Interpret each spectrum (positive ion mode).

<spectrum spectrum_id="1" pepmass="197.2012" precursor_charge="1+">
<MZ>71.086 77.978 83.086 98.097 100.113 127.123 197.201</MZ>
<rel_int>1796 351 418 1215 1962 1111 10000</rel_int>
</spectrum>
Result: Ion formula C12H25N2+; adduct and structure open. RT 106 s.
Peaks:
- 71.086 C5H11+ loss of C7H14N2
- 83.086 C6H11+ loss of C6H14N2
- 98.097 C6H12N+ loss of C6H13N
- 100.113 C6H14N+ loss of C6H11N
- 127.123 C7H15N2+ loss of C5H10
- 197.201 C12H25N2+ precursor

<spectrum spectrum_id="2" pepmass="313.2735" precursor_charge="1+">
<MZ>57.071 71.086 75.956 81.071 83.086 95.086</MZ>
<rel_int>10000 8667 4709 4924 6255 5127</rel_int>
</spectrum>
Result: Ion formula C19H37O3+; adduct and structure open. RT 105 s.
Peaks:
- 57.071 C4H9+
- 71.086 C5H11+
- 81.071 C6H9+
- 83.086 C6H11+
- 95.086 C7H11+

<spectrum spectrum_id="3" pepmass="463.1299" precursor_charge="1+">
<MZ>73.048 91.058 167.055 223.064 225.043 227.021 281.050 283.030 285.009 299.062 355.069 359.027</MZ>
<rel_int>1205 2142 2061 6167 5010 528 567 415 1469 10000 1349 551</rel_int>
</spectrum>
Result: Ion formula probably C23H22F3N2O3S+. RT 113 s.
Peaks:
- 91.058 C4H11S+
- 299.062 C16H13NO3S+•
- 355.069 C19H10F3N2O2+ loss of C4H12OS

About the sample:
Organism or sample type: Homo sapiens
Acquired on: Thermo Scientific Q Exactive Orbitrap
Treatment: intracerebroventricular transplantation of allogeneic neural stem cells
Time: run-in start (before transplantation)
Method: lipidomics positive mode
Clinical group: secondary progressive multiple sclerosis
Material: cerebrospinal fluid
Sample: time group: START
Data set: Intracerebroventricular Transplantation of Foetal Allogeneic Neural Stem Cells in Patients with Secondary Progressive Multiple Sclerosis (hNSC-SPMS): a phase I dose-escalation clinical trial - Metabolomics Analysis of Human CSF
Repository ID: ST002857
